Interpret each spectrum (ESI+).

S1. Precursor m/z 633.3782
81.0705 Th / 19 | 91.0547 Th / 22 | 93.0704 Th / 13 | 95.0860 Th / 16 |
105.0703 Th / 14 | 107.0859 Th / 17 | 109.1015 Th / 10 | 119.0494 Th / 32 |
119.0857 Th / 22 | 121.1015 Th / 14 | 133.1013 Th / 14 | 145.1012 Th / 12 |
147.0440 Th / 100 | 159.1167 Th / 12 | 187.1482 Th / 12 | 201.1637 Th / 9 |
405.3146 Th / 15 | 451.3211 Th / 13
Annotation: C39H53O7+; most likely C39H52O7 as [M+H]+. No structure assigned. Confidence 0.92. Energy setting: 27.5.
Annotated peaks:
  451.3211 C30H43O3+
  405.3146 C29H41O+
  201.1637 C15H21+
  187.1482 C14H19+
  159.1167 C12H15+
  147.0440 C9H7O2+
  145.1012 C11H13+
  133.1013 C10H13+
  121.1015 C9H13+
  119.0857 C9H11+
  119.0494 C8H7O+
  109.1015 C8H13+
  107.0859 C8H11+
  105.0703 C8H9+
  95.0860 C7H11+
  93.0704 C7H9+
  91.0547 C7H7+
  81.0705 C6H9+

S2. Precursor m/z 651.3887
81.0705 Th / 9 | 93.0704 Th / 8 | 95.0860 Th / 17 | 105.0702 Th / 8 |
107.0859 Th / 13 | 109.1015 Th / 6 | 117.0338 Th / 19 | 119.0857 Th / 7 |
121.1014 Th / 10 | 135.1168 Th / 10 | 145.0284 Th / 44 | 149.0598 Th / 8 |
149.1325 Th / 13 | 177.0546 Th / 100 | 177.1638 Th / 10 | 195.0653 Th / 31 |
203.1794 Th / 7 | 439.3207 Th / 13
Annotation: C39H55O8+; most likely C39H54O8 as [M+H]+. No structure assigned. Confidence 0.98. Energy setting: 27.5.
Annotated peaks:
  439.3207 C29H43O3+
  203.1794 C15H23+
  195.0653 C10H11O4+
  177.1638 C13H21+
  177.0546 C10H9O3+
  149.1325 C11H17+
  149.0598 C9H9O2+
  145.0284 C9H5O2+
  135.1168 C10H15+
  121.1014 C9H13+
  119.0857 C9H11+
  117.0338 C8H5O+
  109.1015 C8H13+
  107.0859 C8H11+
  105.0702 C8H9+
  95.0860 C7H11+
  93.0704 C7H9+
  81.0705 C6H9+

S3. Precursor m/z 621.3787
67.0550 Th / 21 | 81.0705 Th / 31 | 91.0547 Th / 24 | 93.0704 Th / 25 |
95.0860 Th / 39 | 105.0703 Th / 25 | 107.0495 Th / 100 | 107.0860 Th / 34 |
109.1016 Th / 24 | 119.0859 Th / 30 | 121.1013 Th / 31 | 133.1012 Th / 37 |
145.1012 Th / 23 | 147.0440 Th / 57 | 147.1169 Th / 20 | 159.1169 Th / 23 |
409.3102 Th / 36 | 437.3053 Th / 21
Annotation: C38H53O7+; most likely C38H52O7 as [M+H]+. No structure assigned. Confidence 0.91. Energy setting: 27.5.
Annotated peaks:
  437.3053 C29H41O3+
  409.3102 C28H41O2+
  159.1169 C12H15+
  147.1169 C11H15+
  147.0440 C9H7O2+
  145.1012 C11H13+
  133.1012 C10H13+
  121.1013 C9H13+
  119.0859 C9H11+
  109.1016 C8H13+
  107.0860 C8H11+
  107.0495 C7H7O+
  105.0703 C8H9+
  95.0860 C7H11+
  93.0704 C7H9+
  91.0547 C7H7+
  81.0705 C6H9+
  67.0550 C5H7+

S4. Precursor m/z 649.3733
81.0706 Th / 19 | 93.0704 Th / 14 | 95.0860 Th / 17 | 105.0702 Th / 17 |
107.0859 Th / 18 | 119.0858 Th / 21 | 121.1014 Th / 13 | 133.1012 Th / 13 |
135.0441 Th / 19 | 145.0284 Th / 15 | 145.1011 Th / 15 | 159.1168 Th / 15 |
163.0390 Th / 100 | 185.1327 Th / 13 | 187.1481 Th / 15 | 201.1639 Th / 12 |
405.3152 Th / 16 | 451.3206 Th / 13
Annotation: C39H53O8+; most likely C39H52O8 as [M+H]+. No structure assigned. Confidence 0.91. Energy setting: 27.5.
Annotated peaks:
  451.3206 C30H43O3+
  405.3152 C29H41O+
  201.1639 C15H21+
  187.1481 C14H19+
  185.1327 C14H17+
  163.0390 C9H7O3+
  159.1168 C12H15+
  145.1011 C11H13+
  145.0284 C9H5O2+
  135.0441 C8H7O2+
  133.1012 C10H13+
  121.1014 C9H13+
  119.0858 C9H11+
  107.0859 C8H11+
  105.0702 C8H9+
  95.0860 C7H11+
  93.0704 C7H9+
  81.0706 C6H9+

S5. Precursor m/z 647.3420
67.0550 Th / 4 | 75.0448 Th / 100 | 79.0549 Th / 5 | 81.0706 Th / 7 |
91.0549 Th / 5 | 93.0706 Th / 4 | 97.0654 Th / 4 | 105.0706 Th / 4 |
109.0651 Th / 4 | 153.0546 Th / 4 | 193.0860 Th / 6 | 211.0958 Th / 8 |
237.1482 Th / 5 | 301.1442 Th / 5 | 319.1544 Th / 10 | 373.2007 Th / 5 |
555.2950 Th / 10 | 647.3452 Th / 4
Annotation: Composition C35H51O11+; not identified further. Confidence 0.91. Energy setting: 27.5.
Annotated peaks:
  647.3452 C35H51O11+ (precursor)
  555.2950 C32H43O8+ loss of C3H8O3
  373.2007 C22H29O5+
  319.1544 C18H23O5+
  301.1442 C18H21O4+
  237.1482 C14H21O3+
  211.0958 C11H15O4+
  193.0860 C11H13O3+
  105.0706 C8H9+
  93.0706 C7H9+
  91.0549 C7H7+
  81.0706 C6H9+
  79.0549 C6H7+
  75.0448 C3H7O2+

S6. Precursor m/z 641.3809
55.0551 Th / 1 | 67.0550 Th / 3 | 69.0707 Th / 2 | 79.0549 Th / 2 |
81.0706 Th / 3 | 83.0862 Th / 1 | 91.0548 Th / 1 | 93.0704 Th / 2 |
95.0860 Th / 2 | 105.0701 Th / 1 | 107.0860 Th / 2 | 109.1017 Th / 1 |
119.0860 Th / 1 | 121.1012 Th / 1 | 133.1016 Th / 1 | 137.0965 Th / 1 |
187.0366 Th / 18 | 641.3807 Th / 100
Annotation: C39H54NaO6+; most likely C39H54O6 as [M+Na]+. No structure assigned. Confidence 0.97. Energy setting: 27.5.
Annotated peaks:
  641.3807 C39H54NaO6+ (precursor)
  187.0366 C9H8NaO3+
  137.0965 C9H13O+
  133.1016 C10H13+
  121.1012 C9H13+
  119.0860 C9H11+
  109.1017 C8H13+
  107.0860 C8H11+
  105.0701 C8H9+
  95.0860 C7H11+
  93.0704 C7H9+
  91.0548 C7H7+
  83.0862 C6H11+
  81.0706 C6H9+
  79.0549 C6H7+
  69.0707 C5H9+
  67.0550 C5H7+
  55.0551 C4H7+

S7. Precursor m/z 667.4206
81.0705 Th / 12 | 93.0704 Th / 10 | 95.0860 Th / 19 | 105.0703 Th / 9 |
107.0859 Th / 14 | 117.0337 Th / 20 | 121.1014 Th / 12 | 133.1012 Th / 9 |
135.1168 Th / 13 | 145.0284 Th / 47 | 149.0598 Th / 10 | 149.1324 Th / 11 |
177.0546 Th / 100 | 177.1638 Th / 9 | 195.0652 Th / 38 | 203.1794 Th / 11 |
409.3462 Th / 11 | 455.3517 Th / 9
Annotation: C40H59O8+; most likely C40H58O8 as [M+H]+. No structure assigned. Confidence 0.98. Energy setting: 27.5.
Annotated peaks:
  455.3517 C30H47O3+
  409.3462 C29H45O+
  203.1794 C15H23+
  195.0652 C10H11O4+
  177.1638 C13H21+
  177.0546 C10H9O3+
  149.1324 C11H17+
  149.0598 C9H9O2+
  145.0284 C9H5O2+
  135.1168 C10H15+
  133.1012 C10H13+
  121.1014 C9H13+
  117.0337 C8H5O+
  107.0859 C8H11+
  105.0703 C8H9+
  95.0860 C7H11+
  93.0704 C7H9+
  81.0705 C6H9+

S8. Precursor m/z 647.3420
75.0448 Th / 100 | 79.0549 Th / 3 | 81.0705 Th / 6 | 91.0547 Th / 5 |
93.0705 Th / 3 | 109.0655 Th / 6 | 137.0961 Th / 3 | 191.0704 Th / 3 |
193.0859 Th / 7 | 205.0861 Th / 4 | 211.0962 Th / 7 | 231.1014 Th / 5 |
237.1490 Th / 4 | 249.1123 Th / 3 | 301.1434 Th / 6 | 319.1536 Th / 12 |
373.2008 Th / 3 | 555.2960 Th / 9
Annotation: Composition C35H51O11+; not identified further. Confidence 0.91. Energy setting: 27.5.
Annotated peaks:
  555.2960 C32H43O8+ loss of C3H8O3
  319.1536 C18H23O5+
  301.1434 C18H21O4+
  231.1014 C14H15O3+
  211.0962 C11H15O4+
  193.0859 C11H13O3+
  109.0655 C7H9O+
  91.0547 C7H7+
  81.0705 C6H9+
  75.0448 C3H7O2+

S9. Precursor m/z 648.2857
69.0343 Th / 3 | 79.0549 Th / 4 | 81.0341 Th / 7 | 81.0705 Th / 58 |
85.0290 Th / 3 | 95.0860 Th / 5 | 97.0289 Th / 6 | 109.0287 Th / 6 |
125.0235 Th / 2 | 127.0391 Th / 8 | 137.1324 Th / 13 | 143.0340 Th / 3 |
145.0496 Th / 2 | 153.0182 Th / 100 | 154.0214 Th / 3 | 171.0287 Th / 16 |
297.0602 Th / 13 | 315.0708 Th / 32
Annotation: C29H46NO15+; most likely C29H42O15 as [M+NH4]+. No structure assigned. Confidence 0.99. Energy setting: 27.5.
Annotated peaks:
  315.0708 C13H15O9+
  297.0602 C13H13O8+
  171.0287 C7H7O5+
  153.0182 C7H5O4+
  137.1324 C10H17+
  127.0391 C6H7O3+
  109.0287 C6H5O2+
  97.0289 C5H5O2+
  95.0860 C7H11+
  81.0705 C6H9+
  81.0341 C5H5O+
  79.0549 C6H7+

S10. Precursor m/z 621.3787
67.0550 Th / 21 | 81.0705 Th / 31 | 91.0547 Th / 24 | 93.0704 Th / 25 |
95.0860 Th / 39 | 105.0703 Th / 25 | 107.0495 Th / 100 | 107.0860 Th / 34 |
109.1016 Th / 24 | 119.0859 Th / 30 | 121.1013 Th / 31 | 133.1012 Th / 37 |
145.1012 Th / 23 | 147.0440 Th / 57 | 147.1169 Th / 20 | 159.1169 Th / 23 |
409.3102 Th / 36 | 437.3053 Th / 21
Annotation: C38H53O7+; most likely C38H52O7 as [M+H]+. No structure assigned. Confidence 0.91. Energy setting: 27.5.
Annotated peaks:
  437.3053 C29H41O3+
  409.3102 C28H41O2+
  159.1169 C12H15+
  147.1169 C11H15+
  147.0440 C9H7O2+
  145.1012 C11H13+
  133.1012 C10H13+
  121.1013 C9H13+
  119.0859 C9H11+
  109.1016 C8H13+
  107.0860 C8H11+
  107.0495 C7H7O+
  105.0703 C8H9+
  95.0860 C7H11+
  93.0704 C7H9+
  91.0547 C7H7+
  81.0705 C6H9+
  67.0550 C5H7+

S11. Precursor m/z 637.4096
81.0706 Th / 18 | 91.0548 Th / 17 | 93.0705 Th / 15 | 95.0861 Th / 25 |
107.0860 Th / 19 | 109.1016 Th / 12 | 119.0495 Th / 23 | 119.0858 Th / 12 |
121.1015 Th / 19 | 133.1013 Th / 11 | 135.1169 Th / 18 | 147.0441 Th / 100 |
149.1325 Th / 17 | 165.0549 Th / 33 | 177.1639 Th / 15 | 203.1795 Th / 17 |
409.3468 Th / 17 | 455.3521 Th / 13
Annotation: C39H57O7+; most likely C39H56O7 as [M+H]+. No structure assigned. Confidence 0.97. Energy setting: 27.5.
Annotated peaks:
  455.3521 C30H47O3+
  409.3468 C29H45O+
  203.1795 C15H23+
  177.1639 C13H21+
  165.0549 C9H9O3+
  149.1325 C11H17+
  147.0441 C9H7O2+
  135.1169 C10H15+
  133.1013 C10H13+
  121.1015 C9H13+
  119.0858 C9H11+
  119.0495 C8H7O+
  109.1016 C8H13+
  107.0860 C8H11+
  95.0861 C7H11+
  93.0705 C7H9+
  91.0548 C7H7+
  81.0706 C6H9+

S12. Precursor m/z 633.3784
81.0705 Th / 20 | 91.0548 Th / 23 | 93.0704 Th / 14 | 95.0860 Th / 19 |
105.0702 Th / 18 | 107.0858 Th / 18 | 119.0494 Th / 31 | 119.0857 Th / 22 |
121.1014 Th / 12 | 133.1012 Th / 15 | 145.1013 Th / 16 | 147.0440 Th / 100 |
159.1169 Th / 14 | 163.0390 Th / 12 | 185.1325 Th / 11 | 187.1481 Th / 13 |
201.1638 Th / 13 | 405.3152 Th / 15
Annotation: C39H53O7+; most likely C39H52O7 as [M+H]+. No structure assigned. Confidence 0.90. Energy setting: 27.5.
Annotated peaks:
  405.3152 C29H41O+
  201.1638 C15H21+
  187.1481 C14H19+
  185.1325 C14H17+
  163.0390 C9H7O3+
  159.1169 C12H15+
  147.0440 C9H7O2+
  145.1013 C11H13+
  133.1012 C10H13+
  121.1014 C9H13+
  119.0857 C9H11+
  119.0494 C8H7O+
  107.0858 C8H11+
  105.0702 C8H9+
  95.0860 C7H11+
  93.0704 C7H9+
  91.0548 C7H7+
  81.0705 C6H9+

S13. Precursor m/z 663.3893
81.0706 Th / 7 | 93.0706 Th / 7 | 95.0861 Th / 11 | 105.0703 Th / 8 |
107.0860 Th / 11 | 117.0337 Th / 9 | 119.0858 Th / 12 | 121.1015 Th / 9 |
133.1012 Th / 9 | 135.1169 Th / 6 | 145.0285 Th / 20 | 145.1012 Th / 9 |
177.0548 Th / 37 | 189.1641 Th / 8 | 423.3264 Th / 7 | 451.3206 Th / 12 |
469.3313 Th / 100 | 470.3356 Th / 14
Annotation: C40H55O8+; most likely C40H54O8 as [M+H]+. No structure assigned. Likely class: Prenol lipids. Confidence 0.99. Energy setting: 27.5.
Annotated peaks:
  469.3313 C30H45O4+
  451.3206 C30H43O3+
  423.3264 C29H43O2+
  189.1641 C14H21+
  177.0548 C10H9O3+
  145.1012 C11H13+
  145.0285 C9H5O2+
  135.1169 C10H15+
  133.1012 C10H13+
  121.1015 C9H13+
  119.0858 C9H11+
  117.0337 C8H5O+
  107.0860 C8H11+
  105.0703 C8H9+
  95.0861 C7H11+
  93.0706 C7H9+
  81.0706 C6H9+

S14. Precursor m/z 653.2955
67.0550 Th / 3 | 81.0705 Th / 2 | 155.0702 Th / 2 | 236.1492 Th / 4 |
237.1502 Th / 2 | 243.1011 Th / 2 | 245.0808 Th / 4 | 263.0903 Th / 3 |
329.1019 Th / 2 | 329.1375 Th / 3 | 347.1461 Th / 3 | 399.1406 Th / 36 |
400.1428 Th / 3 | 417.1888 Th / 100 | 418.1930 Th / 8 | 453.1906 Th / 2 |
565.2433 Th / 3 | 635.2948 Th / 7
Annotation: Unassigned. Energy setting: 27.5.

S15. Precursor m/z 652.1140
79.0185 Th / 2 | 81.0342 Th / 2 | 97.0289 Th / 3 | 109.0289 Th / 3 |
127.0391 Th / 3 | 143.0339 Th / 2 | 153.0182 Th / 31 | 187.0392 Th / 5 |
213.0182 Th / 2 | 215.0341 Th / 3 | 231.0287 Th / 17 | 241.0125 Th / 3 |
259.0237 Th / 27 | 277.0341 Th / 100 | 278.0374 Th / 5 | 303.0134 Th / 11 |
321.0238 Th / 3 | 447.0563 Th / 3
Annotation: C27H26NO18+; most likely C27H22O18 as [M+NH4]+. No structure assigned. Likely class: Tannins. Confidence 0.99. Energy setting: 27.5.
Annotated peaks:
  277.0341 C13H9O7+
  259.0237 C13H7O6+
  231.0287 C12H7O5+
  187.0392 C11H7O3+
  153.0182 C7H5O4+

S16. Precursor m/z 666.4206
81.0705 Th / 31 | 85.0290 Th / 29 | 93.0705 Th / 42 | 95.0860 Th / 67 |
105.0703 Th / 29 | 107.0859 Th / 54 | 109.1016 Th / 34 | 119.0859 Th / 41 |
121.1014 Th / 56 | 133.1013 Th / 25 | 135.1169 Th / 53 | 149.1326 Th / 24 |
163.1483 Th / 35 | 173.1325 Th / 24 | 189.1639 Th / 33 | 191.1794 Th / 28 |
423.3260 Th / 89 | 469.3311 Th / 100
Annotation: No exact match. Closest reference: Ilexhainanoside D, CC1(C)CCC2(C(=O)OC3OC(CO)C(O)C(O)C3O)CCC3(C)C(=CCC4C5(C)CCC(O)C(C)(C(=O)O)C5CCC43C)C2C1O ([M+NH4]+ 682.4161), shifted by -15.9949 (-O). So [M+NH4]+ of C36H56O10. The formula is firmer than the structure. Energy setting: 27.5.
Annotated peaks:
  469.3311 C30H45O4+
  423.3260 C29H43O2+
  189.1639 C14H21+
  173.1325 C13H17+
  163.1483 C12H19+
  149.1326 C11H17+
  135.1169 C10H15+
  133.1013 C10H13+
  121.1014 C9H13+
  119.0859 C9H11+
  109.1016 C8H13+
  107.0859 C8H11+
  105.0703 C8H9+
  95.0860 C7H11+
  93.0705 C7H9+
  85.0290 C4H5O2+
  81.0705 C6H9+

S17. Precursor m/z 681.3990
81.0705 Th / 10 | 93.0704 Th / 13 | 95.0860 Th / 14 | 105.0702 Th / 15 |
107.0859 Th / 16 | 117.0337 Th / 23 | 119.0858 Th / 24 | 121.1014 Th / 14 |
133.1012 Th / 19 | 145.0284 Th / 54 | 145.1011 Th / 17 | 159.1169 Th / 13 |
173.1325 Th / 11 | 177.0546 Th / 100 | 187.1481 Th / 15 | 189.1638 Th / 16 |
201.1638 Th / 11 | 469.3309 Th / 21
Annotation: C40H57O9+; most likely C40H56O9 as [M+H]+. No structure assigned. Confidence 0.97. Energy setting: 27.5.
Annotated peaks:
  469.3309 C30H45O4+
  201.1638 C15H21+
  189.1638 C14H21+
  187.1481 C14H19+
  177.0546 C10H9O3+
  173.1325 C13H17+
  159.1169 C12H15+
  145.1011 C11H13+
  145.0284 C9H5O2+
  133.1012 C10H13+
  121.1014 C9H13+
  119.0858 C9H11+
  117.0337 C8H5O+
  107.0859 C8H11+
  105.0702 C8H9+
  95.0860 C7H11+
  93.0704 C7H9+
  81.0705 C6H9+

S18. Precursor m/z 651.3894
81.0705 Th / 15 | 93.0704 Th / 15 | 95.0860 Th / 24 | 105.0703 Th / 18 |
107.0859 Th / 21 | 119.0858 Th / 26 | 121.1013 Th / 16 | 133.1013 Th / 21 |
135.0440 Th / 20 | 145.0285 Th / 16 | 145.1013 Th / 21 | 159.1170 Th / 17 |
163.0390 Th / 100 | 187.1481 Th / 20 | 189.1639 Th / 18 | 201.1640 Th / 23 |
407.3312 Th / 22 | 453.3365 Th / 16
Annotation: C39H55O8+; most likely C39H54O8 as [M+H]+. No structure assigned. Likely class: Prenol lipids. Confidence 0.97. Energy setting: 27.5.
Annotated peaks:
  453.3365 C30H45O3+
  407.3312 C29H43O+
  201.1640 C15H21+
  189.1639 C14H21+
  187.1481 C14H19+
  163.0390 C9H7O3+
  159.1170 C12H15+
  145.1013 C11H13+
  145.0285 C9H5O2+
  135.0440 C8H7O2+
  133.1013 C10H13+
  121.1013 C9H13+
  119.0858 C9H11+
  107.0859 C8H11+
  105.0703 C8H9+
  95.0860 C7H11+
  93.0704 C7H9+
  81.0705 C6H9+

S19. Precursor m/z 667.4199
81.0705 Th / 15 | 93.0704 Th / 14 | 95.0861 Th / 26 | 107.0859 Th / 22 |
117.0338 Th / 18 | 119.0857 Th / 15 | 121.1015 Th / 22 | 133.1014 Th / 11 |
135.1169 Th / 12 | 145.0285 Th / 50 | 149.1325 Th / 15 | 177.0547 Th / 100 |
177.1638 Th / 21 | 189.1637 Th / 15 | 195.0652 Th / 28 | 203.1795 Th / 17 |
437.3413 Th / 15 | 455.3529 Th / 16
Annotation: C40H59O8+; most likely C40H58O8 as [M+H]+. No structure assigned. Confidence 0.98. Energy setting: 27.5.
Annotated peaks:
  455.3529 C30H47O3+
  437.3413 C30H45O2+
  203.1795 C15H23+
  195.0652 C10H11O4+
  189.1637 C14H21+
  177.1638 C13H21+
  177.0547 C10H9O3+
  149.1325 C11H17+
  145.0285 C9H5O2+
  135.1169 C10H15+
  133.1014 C10H13+
  121.1015 C9H13+
  119.0857 C9H11+
  117.0338 C8H5O+
  107.0859 C8H11+
  95.0861 C7H11+
  93.0704 C7H9+
  81.0705 C6H9+

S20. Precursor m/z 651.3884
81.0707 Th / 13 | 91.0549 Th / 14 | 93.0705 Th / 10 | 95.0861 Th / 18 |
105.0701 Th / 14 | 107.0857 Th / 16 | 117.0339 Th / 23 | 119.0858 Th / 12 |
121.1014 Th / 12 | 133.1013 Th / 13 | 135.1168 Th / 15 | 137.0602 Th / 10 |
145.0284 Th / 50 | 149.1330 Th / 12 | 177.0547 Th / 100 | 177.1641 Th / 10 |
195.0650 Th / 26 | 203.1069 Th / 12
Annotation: C39H55O8+; most likely C39H54O8 as [M+H]+. No structure assigned. Confidence 0.97. Energy setting: 27.5.
Annotated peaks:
  203.1069 C13H15O2+
  195.0650 C10H11O4+
  177.1641 C13H21+
  177.0547 C10H9O3+
  149.1330 C11H17+
  145.0284 C9H5O2+
  137.0602 C8H9O2+
  135.1168 C10H15+
  133.1013 C10H13+
  121.1014 C9H13+
  119.0858 C9H11+
  117.0339 C8H5O+
  107.0857 C8H11+
  105.0701 C8H9+
  95.0861 C7H11+
  93.0705 C7H9+
  91.0549 C7H7+
  81.0707 C6H9+

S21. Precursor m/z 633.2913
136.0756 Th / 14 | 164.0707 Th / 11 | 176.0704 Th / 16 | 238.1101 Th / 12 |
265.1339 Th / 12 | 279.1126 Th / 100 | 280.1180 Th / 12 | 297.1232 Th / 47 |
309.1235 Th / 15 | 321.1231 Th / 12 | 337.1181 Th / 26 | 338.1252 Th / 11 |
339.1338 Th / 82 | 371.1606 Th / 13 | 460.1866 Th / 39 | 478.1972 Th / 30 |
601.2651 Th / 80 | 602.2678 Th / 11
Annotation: C34H41N4O8+; most likely C34H40N4O8 as [M+H]+. No structure assigned. Likely class: Tetrapyrroles and derivatives. Confidence 0.95. Energy setting: 27.5.
Structure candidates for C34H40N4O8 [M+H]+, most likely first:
  0.45 C=CC1=C(C)C(Cc2[nH]c(C3c4[nH]c(CC5NC(=O)C(C)=C5CCO)c(C)c4C(=O)C3C(=O)OC)c(CCC(=O)O)c2C)NC1=O
  0.03 COC(=O)C1C(=O)c2c([nH]c(Cc3[nH]c(C=O)c(C)c3CCO)c2C)C1c1[nH]c(CC2NC(=O)C(C)=C2C)c(C)c1CCC(=O)O (in silico)
  0.52 none of these
Annotated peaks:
  601.2651 C33H37N4O7+ loss of CH4O
  478.1972 C26H28N3O6+
  460.1866 C26H26N3O5+
  371.1606 C20H23N2O5+
  339.1338 C19H19N2O4+
  337.1181 C19H17N2O4+
  321.1231 C19H17N2O3+
  309.1235 C18H17N2O3+
  297.1232 C17H17N2O3+
  279.1126 C17H15N2O2+
  265.1339 C17H17N2O+
  238.1101 C15H14N2O+•
  176.0704 C10H10NO2+
  164.0707 C9H10NO2+
  136.0756 C8H10NO+

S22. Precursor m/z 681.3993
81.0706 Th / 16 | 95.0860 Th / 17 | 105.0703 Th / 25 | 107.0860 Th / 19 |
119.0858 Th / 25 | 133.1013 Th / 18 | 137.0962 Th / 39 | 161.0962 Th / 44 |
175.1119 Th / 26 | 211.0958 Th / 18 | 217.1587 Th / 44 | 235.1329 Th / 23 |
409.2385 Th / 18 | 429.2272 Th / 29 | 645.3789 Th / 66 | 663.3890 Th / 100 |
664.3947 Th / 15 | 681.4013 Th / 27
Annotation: Best ion formula, uncertain: C40H57O9+. Confidence 0.77. Energy setting: 27.5.
Annotated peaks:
  681.4013 C40H57O9+ (precursor)
  663.3890 C40H55O8+ loss of H2O
  645.3789 C40H53O7+ loss of 2 H2O
  429.2272 C25H33O6+
  409.2385 C26H33O4+
  235.1329 C14H19O3+
  217.1587 C15H21O+
  211.0958 C11H15O4+
  175.1119 C12H15O+
  161.0962 C11H13O+
  137.0962 C9H13O+
  133.1013 C10H13+
  119.0858 C9H11+
  107.0860 C8H11+
  105.0703 C8H9+
  95.0860 C7H11+
  81.0706 C6H9+

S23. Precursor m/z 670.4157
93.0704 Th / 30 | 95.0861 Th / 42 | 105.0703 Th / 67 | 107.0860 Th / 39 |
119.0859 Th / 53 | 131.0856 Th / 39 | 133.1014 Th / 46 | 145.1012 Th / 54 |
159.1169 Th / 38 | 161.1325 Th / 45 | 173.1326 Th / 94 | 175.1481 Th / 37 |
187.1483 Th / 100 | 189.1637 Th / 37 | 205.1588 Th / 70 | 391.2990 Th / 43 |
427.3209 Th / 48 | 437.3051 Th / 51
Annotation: C35H60NO11+; most likely C35H56O11 as [M+NH4]+. No structure assigned. Likely class: Prenol lipids. Confidence 1.00. Energy setting: 27.5.
Annotated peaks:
  427.3209 C28H43O3+
  205.1588 C14H21O+
  189.1637 C14H21+
  187.1483 C14H19+
  175.1481 C13H19+
  173.1326 C13H17+
  161.1325 C12H17+
  159.1169 C12H15+
  145.1012 C11H13+
  133.1014 C10H13+
  131.0856 C10H11+
  119.0859 C9H11+
  107.0860 C8H11+
  105.0703 C8H9+
  95.0861 C7H11+
  93.0704 C7H9+

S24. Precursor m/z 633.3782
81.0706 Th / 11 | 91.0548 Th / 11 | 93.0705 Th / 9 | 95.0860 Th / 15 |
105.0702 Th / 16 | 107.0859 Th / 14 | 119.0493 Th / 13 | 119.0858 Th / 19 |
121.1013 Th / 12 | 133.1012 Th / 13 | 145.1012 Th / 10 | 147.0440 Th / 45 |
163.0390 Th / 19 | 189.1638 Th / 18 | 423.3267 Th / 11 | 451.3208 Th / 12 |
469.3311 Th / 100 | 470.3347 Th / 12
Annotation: C39H53O7+; most likely C39H52O7 as [M+H]+. No structure assigned. Likely class: Prenol lipids. Confidence 0.97. Energy setting: 27.5.
Annotated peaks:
  469.3311 C30H45O4+
  451.3208 C30H43O3+
  423.3267 C29H43O2+
  189.1638 C14H21+
  163.0390 C9H7O3+
  147.0440 C9H7O2+
  145.1012 C11H13+
  133.1012 C10H13+
  121.1013 C9H13+
  119.0858 C9H11+
  119.0493 C8H7O+
  107.0859 C8H11+
  105.0702 C8H9+
  95.0860 C7H11+
  93.0705 C7H9+
  91.0548 C7H7+
  81.0706 C6H9+

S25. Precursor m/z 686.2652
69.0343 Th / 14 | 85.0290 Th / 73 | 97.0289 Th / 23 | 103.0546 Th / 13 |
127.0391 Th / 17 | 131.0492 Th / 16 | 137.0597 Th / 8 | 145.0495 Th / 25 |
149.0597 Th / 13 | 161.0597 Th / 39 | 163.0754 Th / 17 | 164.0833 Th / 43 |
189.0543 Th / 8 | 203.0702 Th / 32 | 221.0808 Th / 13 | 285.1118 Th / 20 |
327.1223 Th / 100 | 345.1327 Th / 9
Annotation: C31H44NO16+; most likely C31H40O16 as [M+NH4]+. No structure assigned. Confidence 0.97. Energy setting: 27.5.
Annotated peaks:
  345.1327 C19H21O6+
  327.1223 C19H19O5+
  285.1118 C17H17O4+
  221.0808 C12H13O4+
  203.0702 C12H11O3+
  189.0543 C11H9O3+
  164.0833 C10H12O2+•
  163.0754 C10H11O2+
  161.0597 C10H9O2+
  149.0597 C9H9O2+
  145.0495 C6H9O4+
  137.0597 C8H9O2+
  131.0492 C9H7O+
  127.0391 C6H7O3+
  103.0546 C8H7+
  97.0289 C5H5O2+
  85.0290 C4H5O2+
  69.0343 C4H5O+

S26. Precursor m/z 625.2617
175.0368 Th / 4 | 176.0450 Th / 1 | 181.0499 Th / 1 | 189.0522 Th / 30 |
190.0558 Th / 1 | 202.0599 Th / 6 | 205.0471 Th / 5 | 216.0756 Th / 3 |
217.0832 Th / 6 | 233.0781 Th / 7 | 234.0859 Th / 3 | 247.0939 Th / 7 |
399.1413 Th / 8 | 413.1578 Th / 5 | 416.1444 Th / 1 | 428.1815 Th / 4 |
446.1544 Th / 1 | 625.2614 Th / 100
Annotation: C32H42NaO11+; most likely C32H42O11 as [M+Na]+. No structure assigned. Likely class: Dibenzylbutane lignans. Confidence 0.99. Energy setting: 27.5.
Annotated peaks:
  625.2614 C32H42NaO11+ (precursor)
  428.1815 C22H29NaO7+•
  413.1578 C21H26NaO7+
  399.1413 C20H24NaO7+
  247.0939 C12H16NaO4+
  234.0859 C11H15NaO4+•
  233.0781 C11H14NaO4+
  217.0832 C11H14NaO3+
  216.0756 C11H13NaO3+•
  205.0471 C9H10NaO4+
  202.0599 C10H11NaO3+•
  189.0522 C9H10NaO3+
  175.0368 C8H8NaO3+

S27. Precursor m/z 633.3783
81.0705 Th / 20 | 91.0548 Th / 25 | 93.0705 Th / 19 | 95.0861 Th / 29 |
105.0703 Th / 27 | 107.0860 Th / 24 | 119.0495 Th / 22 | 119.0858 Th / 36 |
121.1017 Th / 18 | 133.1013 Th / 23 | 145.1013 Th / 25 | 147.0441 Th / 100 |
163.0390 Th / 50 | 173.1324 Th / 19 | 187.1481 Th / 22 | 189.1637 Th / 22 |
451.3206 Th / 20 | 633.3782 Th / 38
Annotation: C39H53O7+; most likely C39H52O7 as [M+H]+. No structure assigned. Confidence 0.90. Energy setting: 27.5.
Annotated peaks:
  633.3782 C39H53O7+ (precursor)
  451.3206 C30H43O3+
  189.1637 C14H21+
  187.1481 C14H19+
  173.1324 C13H17+
  163.0390 C9H7O3+
  147.0441 C9H7O2+
  145.1013 C11H13+
  133.1013 C10H13+
  121.1017 C9H13+
  119.0858 C9H11+
  119.0495 C8H7O+
  107.0860 C8H11+
  105.0703 C8H9+
  95.0861 C7H11+
  93.0705 C7H9+
  91.0548 C7H7+
  81.0705 C6H9+

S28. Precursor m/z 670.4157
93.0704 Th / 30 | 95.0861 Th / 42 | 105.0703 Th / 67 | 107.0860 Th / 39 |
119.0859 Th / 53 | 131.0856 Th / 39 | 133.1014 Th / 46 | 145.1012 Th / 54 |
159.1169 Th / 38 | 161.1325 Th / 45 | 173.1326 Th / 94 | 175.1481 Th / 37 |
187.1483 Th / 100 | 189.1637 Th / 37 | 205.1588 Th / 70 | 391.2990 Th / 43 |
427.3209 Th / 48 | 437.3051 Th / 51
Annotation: C35H60NO11+; most likely C35H56O11 as [M+NH4]+. No structure assigned. Likely class: Prenol lipids. Confidence 1.00. Energy setting: 27.5.
Annotated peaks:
  427.3209 C28H43O3+
  205.1588 C14H21O+
  189.1637 C14H21+
  187.1483 C14H19+
  175.1481 C13H19+
  173.1326 C13H17+
  161.1325 C12H17+
  159.1169 C12H15+
  145.1012 C11H13+
  133.1014 C10H13+
  131.0856 C10H11+
  119.0859 C9H11+
  107.0860 C8H11+
  105.0703 C8H9+
  95.0861 C7H11+
  93.0704 C7H9+

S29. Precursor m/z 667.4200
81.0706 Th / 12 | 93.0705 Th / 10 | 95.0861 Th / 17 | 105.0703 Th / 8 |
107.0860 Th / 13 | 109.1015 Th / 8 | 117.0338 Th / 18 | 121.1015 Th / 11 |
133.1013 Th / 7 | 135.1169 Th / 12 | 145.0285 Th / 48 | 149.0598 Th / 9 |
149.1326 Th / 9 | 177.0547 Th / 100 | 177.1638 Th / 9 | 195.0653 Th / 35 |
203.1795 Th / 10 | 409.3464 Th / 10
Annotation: C40H59O8+; most likely C40H58O8 as [M+H]+. No structure assigned. Confidence 0.98. Energy setting: 27.5.
Annotated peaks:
  409.3464 C29H45O+
  203.1795 C15H23+
  195.0653 C10H11O4+
  177.1638 C13H21+
  177.0547 C10H9O3+
  149.1326 C11H17+
  149.0598 C9H9O2+
  145.0285 C9H5O2+
  135.1169 C10H15+
  133.1013 C10H13+
  121.1015 C9H13+
  117.0338 C8H5O+
  109.1015 C8H13+
  107.0860 C8H11+
  105.0703 C8H9+
  95.0861 C7H11+
  93.0705 C7H9+
  81.0706 C6H9+

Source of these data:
Study organism: Callistemon rigidus
Mass spectrometer: Q Exactive
Title: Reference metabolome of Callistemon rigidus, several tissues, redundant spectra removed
